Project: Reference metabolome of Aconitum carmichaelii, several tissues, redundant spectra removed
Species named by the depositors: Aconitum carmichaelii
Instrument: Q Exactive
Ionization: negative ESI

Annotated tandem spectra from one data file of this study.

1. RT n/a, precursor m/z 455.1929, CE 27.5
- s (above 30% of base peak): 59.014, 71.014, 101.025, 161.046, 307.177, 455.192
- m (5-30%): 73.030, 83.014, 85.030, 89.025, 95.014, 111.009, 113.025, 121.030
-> Fragments: 307.177 C14H27O7-, 161.046 C6H9O5-, 101.025 C4H5O3-, 85.030 C4H5O2-, 71.014 C3H3O2-, 59.014 C2H3O2-. Ion C22H31O10-, likely [M-H]- of C22H32O10; structure open.

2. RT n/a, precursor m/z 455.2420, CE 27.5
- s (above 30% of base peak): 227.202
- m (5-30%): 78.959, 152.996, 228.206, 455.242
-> Main product ions: 227.202 C14H27O2-, 152.996 C3H6O5P-, 78.959 O3P-. [M-H]- of LPG 14:0, C20H41O9P (rule-based lipid annotation).

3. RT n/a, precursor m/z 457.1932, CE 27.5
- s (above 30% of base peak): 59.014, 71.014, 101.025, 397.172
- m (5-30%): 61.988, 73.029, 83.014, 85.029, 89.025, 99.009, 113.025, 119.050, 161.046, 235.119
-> Assigned ions: 397.172 C16H29O11-, 101.025 C4H5O3-. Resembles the [M+CH3COO]- spectrum of Trehalose (OCC1OC(OC2OC(CO)C(O)C(O)C2O)C(O)C(O)C1O, m/z 401.1301); the precursor differs by +C4H8. Formula C16H30O11, [M+CH3COO]-. The link is tentative.

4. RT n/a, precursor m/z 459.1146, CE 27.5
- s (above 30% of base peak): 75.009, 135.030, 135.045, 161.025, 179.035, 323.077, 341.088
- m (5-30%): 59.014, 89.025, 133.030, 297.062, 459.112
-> Peaks explained: 179.035 C9H7O4-, 135.045 C8H7O2-, 135.030 C4H7O5-. Ion C19H23O13-, likely [M-H]- of C19H24O13; structure open.

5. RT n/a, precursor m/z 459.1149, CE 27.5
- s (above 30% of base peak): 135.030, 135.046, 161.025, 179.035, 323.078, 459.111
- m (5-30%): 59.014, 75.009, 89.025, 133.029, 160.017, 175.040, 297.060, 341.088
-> Fragments: 179.035 C9H7O4-, 161.025 C9H5O3-, 135.046 C8H7O2-, 135.030 C4H7O5-. Ion C19H23O13-, likely [M-H]- of C19H24O13; structure open.

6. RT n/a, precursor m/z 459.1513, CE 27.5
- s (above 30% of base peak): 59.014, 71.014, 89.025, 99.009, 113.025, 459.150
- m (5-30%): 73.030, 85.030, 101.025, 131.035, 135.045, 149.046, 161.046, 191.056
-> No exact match. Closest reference: Darendoside A, OCC1OC(OCCc2ccc(O)cc2)C(OC2OCC(O)(CO)C2O)C(O)C1O ([M-H]- 431.1559), shifted by +27.9949 (+CO). So [M-H]- of C20H28O12. The link is tentative.

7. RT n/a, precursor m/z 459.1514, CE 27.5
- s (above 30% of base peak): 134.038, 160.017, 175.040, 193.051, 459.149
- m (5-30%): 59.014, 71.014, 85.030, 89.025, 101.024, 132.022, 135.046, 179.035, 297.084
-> Ion C20H27O12-, likely [M-H]- of C20H28O12; structure open. Class: Fatty Acyls.
Structure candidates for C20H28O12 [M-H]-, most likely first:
COc1cc(C=CC(=O)OCC2OC(OCC(O)C(O)CO)C(O)C(O)C2O)ccc1O (in silico), p=0.19
something else, p=0.81

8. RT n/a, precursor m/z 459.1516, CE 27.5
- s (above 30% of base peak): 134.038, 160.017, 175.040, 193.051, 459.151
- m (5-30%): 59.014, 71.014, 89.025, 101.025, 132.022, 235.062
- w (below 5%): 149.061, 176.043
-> Peaks explained: 193.051 C10H9O4-, 175.040 C10H7O3-. Ion C20H27O12-, likely [M-H]- of C20H28O12; structure open.
Structure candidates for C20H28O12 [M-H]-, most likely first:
COc1cc(C=CC(=O)OCC2OC(OCC(O)C(O)CO)C(O)C(O)C2O)ccc1O (in silico), p=0.19
something else, p=0.81

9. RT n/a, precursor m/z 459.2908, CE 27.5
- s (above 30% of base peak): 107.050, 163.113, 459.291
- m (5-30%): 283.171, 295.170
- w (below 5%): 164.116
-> Fragments: 163.113 C11H15O-, 107.050 C7H7O-. Ion C31H39O3-, likely [M-H]- of C31H40O3; structure open.
Structure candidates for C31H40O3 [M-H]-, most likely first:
Cc1cc(Cc2cc(C)cc(C(C)(C)C)c2O)c(O)c(Cc2cc(C)cc(C(C)(C)C)c2O)c1, p=0.48
CCCCc1cc(C)cc(Cc2cc(C)cc(Cc3cc(C)cc(CCCC)c3O)c2O)c1O, p=0.05
something else, p=0.47

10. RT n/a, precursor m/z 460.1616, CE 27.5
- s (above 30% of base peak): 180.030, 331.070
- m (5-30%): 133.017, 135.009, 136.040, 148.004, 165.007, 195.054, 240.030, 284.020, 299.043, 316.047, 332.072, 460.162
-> Formula C23H27NO9 ([M-H]-), rings plus double bonds: 11. No structure assigned.

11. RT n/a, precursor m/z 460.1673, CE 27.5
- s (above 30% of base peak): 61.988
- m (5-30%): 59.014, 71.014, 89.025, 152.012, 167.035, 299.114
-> Peaks explained: 167.035 C8H7O4-, 89.025 C3H5O3-, 59.014 C2H3O2-. The ion is best explained as C16H30NO14-.

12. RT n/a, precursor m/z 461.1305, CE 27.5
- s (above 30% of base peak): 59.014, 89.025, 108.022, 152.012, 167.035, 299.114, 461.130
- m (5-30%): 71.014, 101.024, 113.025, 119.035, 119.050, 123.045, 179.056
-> Ion C19H25O13-, likely [M-H]- of C19H26O13; structure open.
Structure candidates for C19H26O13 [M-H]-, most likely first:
COc1cc(C(=O)OC2OC(CO)C(O)C(O)C2OC2OCC(O)(CO)C2O)ccc1O, p=0.09
COc1cc(C(=O)O)ccc1OC1OC(CO)C(O)C(O)C1OC1OCC(O)(CO)C1O (in silico), p=0.06
something else, p=0.85
